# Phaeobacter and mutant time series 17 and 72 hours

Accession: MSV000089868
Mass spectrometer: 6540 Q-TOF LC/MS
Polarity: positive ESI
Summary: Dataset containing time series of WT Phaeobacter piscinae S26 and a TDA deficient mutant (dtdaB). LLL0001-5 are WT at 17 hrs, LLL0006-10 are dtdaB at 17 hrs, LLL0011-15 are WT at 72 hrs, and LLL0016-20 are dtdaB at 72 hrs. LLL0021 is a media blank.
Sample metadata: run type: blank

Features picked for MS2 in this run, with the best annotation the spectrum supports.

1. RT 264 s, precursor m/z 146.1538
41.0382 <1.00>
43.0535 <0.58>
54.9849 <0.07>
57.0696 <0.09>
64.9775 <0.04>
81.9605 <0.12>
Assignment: The ion is C8H20NO+.
Assigned peaks: m/z 57.0696 C4H9+ (C4H11NO lost); m/z 43.0535 C3H7+; m/z 41.0382 C3H5+

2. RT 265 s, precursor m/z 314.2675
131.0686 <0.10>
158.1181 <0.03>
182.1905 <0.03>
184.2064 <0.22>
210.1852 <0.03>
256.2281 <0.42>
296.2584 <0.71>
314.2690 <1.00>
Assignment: The ion is C18H36NO3+.
Assigned peaks: m/z 314.2690 C18H36NO3+ (precursor); m/z 296.2584 C18H34NO2+ (H2O lost); m/z 256.2281 C15H30NO2+ (C3H6O lost); m/z 210.1852 C13H24NO+; m/z 184.2064 C12H26N+; m/z 182.1905 C12H24N+; m/z 158.1181 C8H16NO2+

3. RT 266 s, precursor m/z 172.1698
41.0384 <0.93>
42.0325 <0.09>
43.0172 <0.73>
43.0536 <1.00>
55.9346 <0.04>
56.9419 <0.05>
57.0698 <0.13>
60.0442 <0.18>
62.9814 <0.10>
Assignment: Ion C10H22NO+, likely [M+H]+ of C10H21NO; structure open.
Assigned peaks: m/z 60.0442 C2H6NO+; m/z 57.0698 C4H9+; m/z 43.0536 C3H7+; m/z 43.0172 C2H3O+; m/z 41.0384 C3H5+
Chance of each structure for C10H21NO [M+H]+: N-octylacetamide, CCCCCCCCNC(C)=O (20%); N-(6-methylheptyl)acetamide, CC(=O)NCCCCCC(C)C (10%); something else (70%)

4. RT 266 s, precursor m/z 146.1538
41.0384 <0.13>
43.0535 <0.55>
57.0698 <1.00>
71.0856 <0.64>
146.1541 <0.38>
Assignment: The ion is C8H20NO+.
Assigned peaks: m/z 146.1541 C8H20NO+ (precursor); m/z 71.0856 C5H11+ (C3H9NO lost); m/z 57.0698 C4H9+ (C4H11NO lost); m/z 43.0535 C3H7+; m/z 41.0384 C3H5+

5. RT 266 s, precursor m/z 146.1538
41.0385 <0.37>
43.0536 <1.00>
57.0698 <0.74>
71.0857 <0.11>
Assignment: The ion is C8H20NO+. Class: Organonitrogen compounds.
Assigned peaks: m/z 71.0857 C5H11+ (C3H9NO lost); m/z 57.0698 C4H9+ (C4H11NO lost); m/z 43.0536 C3H7+; m/z 41.0385 C3H5+

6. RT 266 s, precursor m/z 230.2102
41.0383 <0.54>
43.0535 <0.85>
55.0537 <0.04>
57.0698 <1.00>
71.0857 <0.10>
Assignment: The ion is C13H28NO2+.
Assigned peaks: m/z 71.0857 C5H11+; m/z 57.0698 C4H9+; m/z 55.0537 C4H7+; m/z 43.0535 C3H7+; m/z 41.0383 C3H5+

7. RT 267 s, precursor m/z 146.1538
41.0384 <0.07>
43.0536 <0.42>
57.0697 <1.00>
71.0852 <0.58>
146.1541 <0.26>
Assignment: The ion is C8H20NO+.
Assigned peaks: m/z 146.1541 C8H20NO+ (precursor); m/z 71.0852 C5H11+ (C3H9NO lost); m/z 57.0697 C4H9+ (C4H11NO lost); m/z 43.0536 C3H7+; m/z 41.0384 C3H5+

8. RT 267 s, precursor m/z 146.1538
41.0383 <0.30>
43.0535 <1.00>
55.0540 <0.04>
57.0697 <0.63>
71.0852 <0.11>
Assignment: The ion is C8H20NO+. Class: Organonitrogen compounds.
Assigned peaks: m/z 71.0852 C5H11+ (C3H9NO lost); m/z 57.0697 C4H9+ (C4H11NO lost); m/z 55.0540 C4H7+ (C4H13NO lost); m/z 43.0535 C3H7+; m/z 41.0383 C3H5+

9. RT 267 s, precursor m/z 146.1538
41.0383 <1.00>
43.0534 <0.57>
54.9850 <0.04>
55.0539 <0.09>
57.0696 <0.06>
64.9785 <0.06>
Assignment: The ion is C8H20NO+.
Assigned peaks: m/z 57.0696 C4H9+ (C4H11NO lost); m/z 55.0539 C4H7+ (C4H13NO lost); m/z 43.0534 C3H7+; m/z 41.0383 C3H5+

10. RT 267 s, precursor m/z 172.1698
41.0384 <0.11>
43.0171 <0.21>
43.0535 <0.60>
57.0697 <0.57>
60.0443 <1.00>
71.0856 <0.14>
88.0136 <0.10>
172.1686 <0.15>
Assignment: Ion C10H22NO+, likely [M+H]+ of C10H21NO; structure open.
Assigned peaks: m/z 172.1686 C10H22NO+ (precursor); m/z 71.0856 C5H11+; m/z 60.0443 C2H6NO+; m/z 57.0697 C4H9+; m/z 43.0535 C3H7+; m/z 43.0171 C2H3O+; m/z 41.0384 C3H5+
Chance of each structure for C10H21NO [M+H]+: N-octylacetamide, CCCCCCCCNC(C)=O (33%); N-(6-methylheptyl)acetamide, CC(=O)NCCCCCC(C)C (4%); something else (63%)

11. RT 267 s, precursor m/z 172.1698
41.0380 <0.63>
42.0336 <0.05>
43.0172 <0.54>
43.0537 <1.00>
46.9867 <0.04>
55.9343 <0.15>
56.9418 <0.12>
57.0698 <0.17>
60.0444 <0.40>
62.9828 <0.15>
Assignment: Ion C10H22NO+, likely [M+H]+ of C10H21NO; structure open.
Assigned peaks: m/z 60.0444 C2H6NO+; m/z 57.0698 C4H9+; m/z 43.0537 C3H7+; m/z 43.0172 C2H3O+; m/z 42.0336 C2H4N+; m/z 41.0380 C3H5+
Chance of each structure for C10H21NO [M+H]+: N-octylacetamide, CCCCCCCCNC(C)=O (20%); N-(6-methylheptyl)acetamide, CC(=O)NCCCCCC(C)C (10%); something else (70%)

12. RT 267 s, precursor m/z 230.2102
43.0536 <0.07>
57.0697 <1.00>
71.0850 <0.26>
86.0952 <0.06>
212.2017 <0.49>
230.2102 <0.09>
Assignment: Ion C13H28NO2+, likely [M+H]+ of C13H27NO2; structure open.
Assigned peaks: m/z 230.2102 C13H28NO2+ (precursor); m/z 212.2017 C13H26NO+ (H2O lost); m/z 86.0952 C5H12N+; m/z 71.0850 C5H11+; m/z 57.0697 C4H9+; m/z 43.0536 C3H7+

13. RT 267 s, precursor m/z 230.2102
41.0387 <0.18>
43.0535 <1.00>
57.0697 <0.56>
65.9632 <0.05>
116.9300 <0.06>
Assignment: The ion is C13H28NO2+.
Assigned peaks: m/z 57.0697 C4H9+; m/z 43.0535 C3H7+; m/z 41.0387 C3H5+

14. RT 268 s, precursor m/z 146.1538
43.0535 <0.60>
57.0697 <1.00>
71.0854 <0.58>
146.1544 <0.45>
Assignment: The ion is C8H20NO+. Class: Organonitrogen compounds.
Assigned peaks: m/z 146.1544 C8H20NO+ (precursor); m/z 71.0854 C5H11+ (C3H9NO lost); m/z 57.0697 C4H9+ (C4H11NO lost); m/z 43.0535 C3H7+

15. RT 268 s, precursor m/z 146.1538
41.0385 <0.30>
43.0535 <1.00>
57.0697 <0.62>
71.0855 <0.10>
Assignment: The ion is C8H20NO+. Class: Organonitrogen compounds.
Assigned peaks: m/z 71.0855 C5H11+ (C3H9NO lost); m/z 57.0697 C4H9+ (C4H11NO lost); m/z 43.0535 C3H7+; m/z 41.0385 C3H5+

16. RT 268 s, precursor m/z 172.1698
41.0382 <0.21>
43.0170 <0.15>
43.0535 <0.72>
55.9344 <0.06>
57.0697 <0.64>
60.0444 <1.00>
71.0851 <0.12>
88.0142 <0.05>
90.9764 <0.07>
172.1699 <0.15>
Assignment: Ion C10H22NO+, likely [M+H]+ of C10H21NO; structure open.
Assigned peaks: m/z 172.1699 C10H22NO+ (precursor); m/z 71.0851 C5H11+; m/z 60.0444 C2H6NO+; m/z 57.0697 C4H9+; m/z 43.0535 C3H7+; m/z 43.0170 C2H3O+; m/z 41.0382 C3H5+
Chance of each structure for C10H21NO [M+H]+: N-octylacetamide, CCCCCCCCNC(C)=O (33%); N-(6-methylheptyl)acetamide, CC(=O)NCCCCCC(C)C (4%); something else (63%)

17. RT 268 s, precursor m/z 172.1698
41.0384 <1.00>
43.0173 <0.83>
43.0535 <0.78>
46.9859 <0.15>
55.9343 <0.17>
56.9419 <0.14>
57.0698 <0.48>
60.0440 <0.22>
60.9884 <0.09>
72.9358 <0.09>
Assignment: Ion C10H22NO+, likely [M+H]+ of C10H21NO; structure open.
Assigned peaks: m/z 60.0440 C2H6NO+; m/z 57.0698 C4H9+; m/z 43.0535 C3H7+; m/z 43.0173 C2H3O+; m/z 41.0384 C3H5+
Chance of each structure for C10H21NO [M+H]+: N-octylacetamide, CCCCCCCCNC(C)=O (20%); N-(6-methylheptyl)acetamide, CC(=O)NCCCCCC(C)C (10%); something else (70%)

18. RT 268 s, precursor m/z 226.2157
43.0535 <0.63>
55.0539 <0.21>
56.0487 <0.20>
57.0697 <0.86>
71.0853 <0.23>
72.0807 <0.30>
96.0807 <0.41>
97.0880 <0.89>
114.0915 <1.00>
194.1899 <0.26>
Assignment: The ion is C14H28NO+.
Assigned peaks: m/z 194.1899 C13H24N+ (CH4O lost); m/z 114.0915 C6H12NO+; m/z 96.0807 C6H10N+; m/z 72.0807 C4H10N+; m/z 71.0853 C5H11+; m/z 57.0697 C4H9+; m/z 56.0487 C3H6N+; m/z 55.0539 C4H7+; m/z 43.0535 C3H7+

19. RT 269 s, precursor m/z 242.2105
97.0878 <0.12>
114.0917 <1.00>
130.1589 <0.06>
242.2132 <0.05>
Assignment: Ion C14H28NO2+, likely [M+H]+ of C14H27NO2; structure open.
Assigned peaks: m/z 242.2132 C14H28NO2+ (precursor); m/z 130.1589 C8H20N+; m/z 114.0917 C6H12NO+

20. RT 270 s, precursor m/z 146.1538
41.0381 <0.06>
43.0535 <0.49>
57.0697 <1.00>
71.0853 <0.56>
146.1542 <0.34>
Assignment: The ion is C8H20NO+.
Assigned peaks: m/z 146.1542 C8H20NO+ (precursor); m/z 71.0853 C5H11+ (C3H9NO lost); m/z 57.0697 C4H9+ (C4H11NO lost); m/z 43.0535 C3H7+; m/z 41.0381 C3H5+

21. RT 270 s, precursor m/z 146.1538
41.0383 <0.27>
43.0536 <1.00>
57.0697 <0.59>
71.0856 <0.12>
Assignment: The ion is C8H20NO+. Class: Organonitrogen compounds.
Assigned peaks: m/z 71.0856 C5H11+ (C3H9NO lost); m/z 57.0697 C4H9+ (C4H11NO lost); m/z 43.0536 C3H7+; m/z 41.0383 C3H5+

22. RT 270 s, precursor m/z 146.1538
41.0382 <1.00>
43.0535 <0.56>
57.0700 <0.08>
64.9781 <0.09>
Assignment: The ion is C8H20NO+.
Assigned peaks: m/z 57.0700 C4H9+ (C4H11NO lost); m/z 43.0535 C3H7+; m/z 41.0382 C3H5+

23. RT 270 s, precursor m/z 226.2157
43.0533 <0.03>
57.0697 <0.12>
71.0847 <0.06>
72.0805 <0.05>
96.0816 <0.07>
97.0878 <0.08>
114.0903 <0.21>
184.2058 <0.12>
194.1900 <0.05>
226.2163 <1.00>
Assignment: The ion is C14H28NO+.
Assigned peaks: m/z 226.2163 C14H28NO+ (precursor); m/z 194.1900 C13H24N+ (CH4O lost); m/z 184.2058 C12H26N+ (C2H2O lost); m/z 114.0903 C6H12NO+; m/z 96.0816 C6H10N+; m/z 72.0805 C4H10N+; m/z 71.0847 C5H11+; m/z 57.0697 C4H9+; m/z 43.0533 C3H7+

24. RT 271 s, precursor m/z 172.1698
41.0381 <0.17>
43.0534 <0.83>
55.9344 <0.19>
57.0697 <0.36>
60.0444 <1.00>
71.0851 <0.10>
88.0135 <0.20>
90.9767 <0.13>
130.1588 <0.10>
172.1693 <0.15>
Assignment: Ion C10H22NO+, likely [M+H]+ of C10H21NO; structure open.
Assigned peaks: m/z 172.1693 C10H22NO+ (precursor); m/z 130.1588 C8H20N+ (C2H2O lost); m/z 71.0851 C5H11+; m/z 60.0444 C2H6NO+; m/z 57.0697 C4H9+; m/z 43.0534 C3H7+; m/z 41.0381 C3H5+
Chance of each structure for C10H21NO [M+H]+: N-octylacetamide, CCCCCCCCNC(C)=O (33%); N-(6-methylheptyl)acetamide, CC(=O)NCCCCCC(C)C (4%); something else (63%)

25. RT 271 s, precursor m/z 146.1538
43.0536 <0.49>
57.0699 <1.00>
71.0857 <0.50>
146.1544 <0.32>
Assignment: The ion is C8H20NO+. Class: Organonitrogen compounds.
Assigned peaks: m/z 146.1544 C8H20NO+ (precursor); m/z 71.0857 C5H11+ (C3H9NO lost); m/z 57.0699 C4H9+ (C4H11NO lost); m/z 43.0536 C3H7+

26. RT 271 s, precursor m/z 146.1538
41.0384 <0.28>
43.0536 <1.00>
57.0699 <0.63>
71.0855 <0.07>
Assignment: The ion is C8H20NO+. Class: Organonitrogen compounds.
Assigned peaks: m/z 71.0855 C5H11+ (C3H9NO lost); m/z 57.0699 C4H9+ (C4H11NO lost); m/z 43.0536 C3H7+; m/z 41.0384 C3H5+

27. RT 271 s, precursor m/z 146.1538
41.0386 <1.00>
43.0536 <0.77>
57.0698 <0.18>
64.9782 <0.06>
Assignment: The ion is C8H20NO+.
Assigned peaks: m/z 57.0698 C4H9+ (C4H11NO lost); m/z 43.0536 C3H7+; m/z 41.0386 C3H5+

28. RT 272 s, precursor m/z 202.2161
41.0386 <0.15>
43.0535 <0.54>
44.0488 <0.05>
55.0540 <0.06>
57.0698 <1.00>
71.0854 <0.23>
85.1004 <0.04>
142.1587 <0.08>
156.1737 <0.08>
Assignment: The ion is C12H28NO+.
Assigned peaks: m/z 156.1737 C10H22N+ (C2H6O lost); m/z 142.1587 C9H20N+ (C3H8O lost); m/z 85.1004 C6H13+; m/z 71.0854 C5H11+; m/z 57.0698 C4H9+; m/z 55.0540 C4H7+; m/z 44.0488 C2H6N+; m/z 43.0535 C3H7+; m/z 41.0386 C3H5+

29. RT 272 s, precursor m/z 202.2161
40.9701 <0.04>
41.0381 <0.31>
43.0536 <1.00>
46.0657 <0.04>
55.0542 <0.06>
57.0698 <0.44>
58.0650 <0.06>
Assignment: The ion is C12H28NO+.
Assigned peaks: m/z 58.0650 C3H8N+; m/z 57.0698 C4H9+; m/z 55.0542 C4H7+; m/z 46.0657 C2H8N+; m/z 43.0536 C3H7+; m/z 41.0381 C3H5+

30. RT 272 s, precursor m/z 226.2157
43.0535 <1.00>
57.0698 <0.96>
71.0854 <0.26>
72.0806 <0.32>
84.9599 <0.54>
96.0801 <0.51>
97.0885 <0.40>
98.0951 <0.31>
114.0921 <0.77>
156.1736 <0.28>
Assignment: The ion is C14H28NO+.
Assigned peaks: m/z 156.1736 C10H22N+ (C4H6O lost); m/z 114.0921 C6H12NO+; m/z 96.0801 C6H10N+; m/z 72.0806 C4H10N+; m/z 71.0854 C5H11+; m/z 57.0698 C4H9+; m/z 43.0535 C3H7+

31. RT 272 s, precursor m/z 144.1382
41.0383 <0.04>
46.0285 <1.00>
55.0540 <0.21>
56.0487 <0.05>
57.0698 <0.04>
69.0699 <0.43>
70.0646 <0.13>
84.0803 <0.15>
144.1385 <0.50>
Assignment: Ion C8H18NO+, likely [M+H]+ of C8H17NO; structure open.
Assigned peaks: m/z 144.1385 C8H18NO+ (precursor); m/z 84.0803 C5H10N+ (C3H8O lost); m/z 70.0646 C4H8N+ (C4H10O lost); m/z 69.0699 C5H9+ (C3H9NO lost); m/z 57.0698 C4H9+ (C4H9NO lost); m/z 56.0487 C3H6N+ (C5H12O lost); m/z 55.0540 C4H7+ (C4H11NO lost); m/z 46.0285 CH4NO+ (C7H14 lost); m/z 41.0383 C3H5+

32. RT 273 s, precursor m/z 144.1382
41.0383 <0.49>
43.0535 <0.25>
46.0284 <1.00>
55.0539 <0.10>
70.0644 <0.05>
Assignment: Ion C8H18NO+, likely [M+H]+ of C8H17NO; structure open. Class: Carboxylic acids and derivatives.
Assigned peaks: m/z 70.0644 C4H8N+ (C4H10O lost); m/z 55.0539 C4H7+ (C4H11NO lost); m/z 46.0284 CH4NO+ (C7H14 lost); m/z 43.0535 C3H7+; m/z 41.0383 C3H5+
Chance of each structure for C8H17NO [M+H]+: N-heptylformamide, CCCCCCCNC=O (18%); N-[(2S)-heptan-2-yl]formamide, CCCCCC(C)NC=O (5%); something else (77%)

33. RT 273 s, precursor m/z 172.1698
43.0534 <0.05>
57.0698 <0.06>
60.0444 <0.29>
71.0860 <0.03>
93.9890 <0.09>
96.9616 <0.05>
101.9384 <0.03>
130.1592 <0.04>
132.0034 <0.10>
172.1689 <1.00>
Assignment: Ion C10H22NO+, likely [M+H]+ of C10H21NO; structure open.
Assigned peaks: m/z 172.1689 C10H22NO+ (precursor); m/z 130.1592 C8H20N+ (C2H2O lost); m/z 71.0860 C5H11+; m/z 60.0444 C2H6NO+; m/z 57.0698 C4H9+; m/z 43.0534 C3H7+
Chance of each structure for C10H21NO [M+H]+: N-octylacetamide, CCCCCCCCNC(C)=O (53%); N-(6-methylheptyl)acetamide, CC(=O)NCCCCCC(C)C (3%); something else (44%)

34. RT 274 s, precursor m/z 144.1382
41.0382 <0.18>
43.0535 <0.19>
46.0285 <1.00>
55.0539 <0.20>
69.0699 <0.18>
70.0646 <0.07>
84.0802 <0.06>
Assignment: Ion C8H18NO+, likely [M+H]+ of C8H17NO; structure open.
Assigned peaks: m/z 84.0802 C5H10N+ (C3H8O lost); m/z 70.0646 C4H8N+ (C4H10O lost); m/z 69.0699 C5H9+ (C3H9NO lost); m/z 55.0539 C4H7+ (C4H11NO lost); m/z 46.0285 CH4NO+ (C7H14 lost); m/z 43.0535 C3H7+; m/z 41.0382 C3H5+

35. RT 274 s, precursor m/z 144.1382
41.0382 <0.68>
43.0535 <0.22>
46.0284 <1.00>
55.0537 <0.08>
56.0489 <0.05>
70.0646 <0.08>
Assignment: Ion C8H18NO+, likely [M+H]+ of C8H17NO; structure open. Class: Carboxylic acids and derivatives.
Assigned peaks: m/z 70.0646 C4H8N+ (C4H10O lost); m/z 56.0489 C3H6N+ (C5H12O lost); m/z 55.0537 C4H7+ (C4H11NO lost); m/z 46.0284 CH4NO+ (C7H14 lost); m/z 43.0535 C3H7+; m/z 41.0382 C3H5+
Chance of each structure for C8H17NO [M+H]+: N-heptylformamide, CCCCCCCNC=O (18%); N-[(2S)-heptan-2-yl]formamide, CCCCCC(C)NC=O (5%); something else (77%)

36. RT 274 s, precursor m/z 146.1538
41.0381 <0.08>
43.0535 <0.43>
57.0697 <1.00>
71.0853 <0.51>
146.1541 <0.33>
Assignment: The ion is C8H20NO+. Class: Organonitrogen compounds.
Assigned peaks: m/z 146.1541 C8H20NO+ (precursor); m/z 71.0853 C5H11+ (C3H9NO lost); m/z 57.0697 C4H9+ (C4H11NO lost); m/z 43.0535 C3H7+; m/z 41.0381 C3H5+

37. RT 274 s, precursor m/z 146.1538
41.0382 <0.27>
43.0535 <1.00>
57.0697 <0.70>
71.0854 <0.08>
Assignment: The ion is C8H20NO+. Class: Organonitrogen compounds.
Assigned peaks: m/z 71.0854 C5H11+ (C3H9NO lost); m/z 57.0697 C4H9+ (C4H11NO lost); m/z 43.0535 C3H7+; m/z 41.0382 C3H5+

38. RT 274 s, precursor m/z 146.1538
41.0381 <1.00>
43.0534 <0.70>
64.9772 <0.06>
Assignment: The ion is C8H20NO+.
Assigned peaks: m/z 43.0534 C3H7+; m/z 41.0381 C3H5+
